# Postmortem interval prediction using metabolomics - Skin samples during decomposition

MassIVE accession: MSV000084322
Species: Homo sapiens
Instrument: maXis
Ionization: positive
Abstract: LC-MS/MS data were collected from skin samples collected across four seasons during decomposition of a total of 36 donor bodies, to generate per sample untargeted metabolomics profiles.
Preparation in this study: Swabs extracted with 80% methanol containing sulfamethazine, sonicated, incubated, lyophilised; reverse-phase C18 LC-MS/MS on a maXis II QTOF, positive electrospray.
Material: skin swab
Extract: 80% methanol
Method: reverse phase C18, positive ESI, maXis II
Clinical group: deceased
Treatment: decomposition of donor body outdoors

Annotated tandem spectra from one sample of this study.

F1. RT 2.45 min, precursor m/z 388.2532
{"msms": [[371.226, 100, "C16H35O9+ (loss of NH3)"], [388.254, 37, "precursor"], [177.117, 22], [372.230, 17], [133.087, 11, "C6H13O3+"], [207.148, 8], [371.155, 6], [371.117, 5]]}
What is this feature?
Composition C16H38NO9+; not identified further. Class: Organooxygen compounds. Confidence 1.00.

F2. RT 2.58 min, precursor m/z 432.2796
{"msms": [[415.254, 100, "C18H39O10+ (loss of NH3)"], [432.279, 76, "precursor"], [416.255, 19], [177.105, 16], [415.195, 15], [133.090, 10], [133.080, 9], [221.139, 8, "C10H21O5+"], [417.257, 6], [216.143, 5], [415.151, 5], [215.144, 5, "C15H19O+"], [221.094, 5], [223.169, 5, "C14H23O2+"], [265.166, 4], [283.172, 4, "C12H27O7+"], [309.183, 4], [89.050, 4], [327.205, 4], [135.089, 4], [303.083, 4]]}
Best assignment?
Composition C18H42NO10+; not identified further. This ion alone may not settle the call. Confidence 0.93.

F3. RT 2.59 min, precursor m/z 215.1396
{"msms": [[172.134, 100, "C9H18NO2+ (loss of HNCO)"], [154.123, 37, "C9H16NO+ (loss of CH3NO2)"], [197.129, 35, "C10H17N2O2+ (loss of H2O)"], [215.139, 29, "precursor"], [172.090, 8], [173.135, 6], [137.091, 4, "C4H13N2O3+ (loss of C6H6)"], [155.124, 4]]}
Best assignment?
Ion C10H19N2O3+, likely [M+H]+ of C10H18N2O3; structure open. Confidence 0.96.
Chance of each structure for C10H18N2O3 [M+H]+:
- Dethiobiotin, CC1NC(=O)NC1CCCCCC(=O)O (38%)
- 2-[1-[(carbamoylamino)methyl]cyclohexyl]acetic acid, NC(=O)NCC1(CC(=O)O)CCCCC1 (16%)
- something else (46%)

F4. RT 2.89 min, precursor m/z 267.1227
{"msms": [[249.112, 100, "C14H17O4+ (loss of H2O)"], [250.113, 15], [187.074, 7, "C12H11O2+ (loss of C2H8O3)"], [159.082, 5, "C11H11O+"]]}
What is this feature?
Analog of Citrinin (CC1=c2c(C)c(O)c(C(=O)O)c(O)c2=COC1C); mass difference +16.0313, +CH4. Formula C14H18O5, [M+H]+. The formula is firmer than the structure.

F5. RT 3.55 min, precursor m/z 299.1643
{"msms": [[107.049, 100, "C7H7O+"], [257.253, 23], [281.153, 21, "C19H21O2+ (loss of H2O)"], [155.107, 18, "C9H15O2+"], [187.115, 16], [229.065, 15], [297.208, 14], [114.094, 14], [97.068, 12], [209.116, 12, "C12H17O3+ (loss of C7H6)"], [163.083, 11], [134.074, 10], [103.061, 10], [95.050, 10, "C6H7O+"], [297.106, 9], [297.248, 9], [161.092, 9], [283.142, 9], [147.120, 9], [133.068, 8], [187.169, 8], [258.236, 8]]}
Annotation?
Composition C19H23O3+; not identified further. Confidence 0.93.

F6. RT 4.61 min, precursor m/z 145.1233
{"msms": [[145.124, 100, "precursor"], [89.059, 41], [103.076, 20, "C5H11O2+ (loss of C3H6)"], [104.075, 16], [101.062, 12, "C5H9O2+ (loss of C3H8)"], [109.098, 9], [125.095, 9], [121.089, 4]]}
Which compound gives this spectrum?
Ion C8H17O2+, likely [M+H]+ of C8H16O2; structure open. Confidence 0.96.
Chance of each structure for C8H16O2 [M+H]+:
- octanoate, CCCCCCCC(=O)O (35%)
- Methyl heptanoate, CCCCCCC(=O)OC (16%)
- 6-Methylheptanoic acid, CC(C)CCCCC(=O)O (5%)
- 2-Methylheptanoic acid, CCCCCC(C)C(=O)O (4%)
- 5-Methylheptanoic acid, CCC(C)CCCC(=O)O (4%)
- something else (36%)

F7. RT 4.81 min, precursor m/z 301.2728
{"msms": [[265.253, 100, "C18H33O+ (loss of 2 H2O)"], [283.264, 78, "C18H35O2+ (loss of H2O)"], [266.260, 52], [109.104, 44], [95.084, 30, "C7H11+"], [121.103, 27, "C9H13+"], [99.082, 20, "C6H11O+"], [151.145, 20], [97.068, 18], [247.243, 18, "C18H31+ (loss of 3 H2O)"], [123.118, 18, "C9H15+"], [113.097, 17, "C7H13O+"], [181.164, 17], [284.268, 16], [265.218, 16], [177.164, 15], [97.101, 15, "C7H13+"], [149.137, 15], [199.080, 14], [93.067, 12], [115.114, 12], [135.110, 12]]}
Annotation?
Composition C18H37O3+; not identified further. Confidence 0.97.
Chance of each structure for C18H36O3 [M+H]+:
- CC(C)(CO)CCCC1CCC(CCCC(C)(C)CO)O1 (5%)
- 10(S)-Hydroxyoctadecanoic acid, CCCCCCCCC(O)CCCCCCCCC(=O)O (4%)
- 7-hydroxyoctadecanoic acid, CCCCCCCCCCCC(O)CCCCCC(=O)O (4%)
- something else (87%)

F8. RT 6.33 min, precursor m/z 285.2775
{"msms": [[95.086, 100, "C7H11+"], [97.104, 91], [267.267, 80, "C18H35O+ (loss of H2O)"], [111.118, 66, "C8H15+"], [109.101, 57, "C8H13+"], [137.128, 50], [268.277, 44], [123.117, 37, "C9H15+"], [249.257, 34, "C18H33+ (loss of 2 H2O)"], [167.181, 20, "C12H23+"], [97.079, 19], [153.162, 19], [151.147, 19, "C11H19+"], [179.183, 19], [266.252, 17], [83.091, 17], [125.103, 16], [207.203, 14], [167.144, 14], [98.106, 13], [183.169, 12], [87.922, 12]]}
What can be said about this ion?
Composition C18H37O2+; not identified further. Confidence 0.91.

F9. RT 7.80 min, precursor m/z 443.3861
{"msms": [[425.378, 100, "C30H49O+ (loss of H2O)"], [443.385, 36, "precursor"], [427.356, 21, "C29H47O2+ (loss of CH4)"], [343.297, 21, "C24H39O+"], [191.178, 21, "C14H23+"], [121.104, 20], [441.348, 20], [231.207, 20], [229.188, 18], [426.378, 18], [409.347, 18, "C29H45O+ (loss of CH6O)"], [109.100, 17, "C8H13+"], [135.121, 15], [147.125, 15], [428.368, 15], [127.113, 14, "C8H15O+"], [389.184, 14], [187.150, 13, "C14H19+"], [407.364, 13, "C30H47+ (loss of 2 H2O)"], [193.157, 12, "C13H21O+"], [269.217, 12], [215.176, 12]]}
Best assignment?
Composition C30H51O2+; not identified further. Confidence 0.93.

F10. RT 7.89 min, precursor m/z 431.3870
{"msms": [[413.380, 100, "C29H49O+ (loss of H2O)"], [414.379, 38], [395.364, 10, "C29H47+ (loss of 2 H2O)"], [173.137, 9], [159.120, 9], [163.149, 8, "C12H19+"], [395.283, 8], [137.138, 7], [245.228, 7, "C18H29+"], [284.228, 7], [396.388, 6], [411.383, 6], [396.353, 6], [180.074, 5], [189.159, 5], [197.134, 5, "C15H17+"], [171.104, 5], [172.122, 5], [415.340, 5], [243.132, 5], [148.118, 5], [209.116, 5]]}
Which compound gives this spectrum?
Composition C29H51O2+; not identified further. Confidence 0.91.
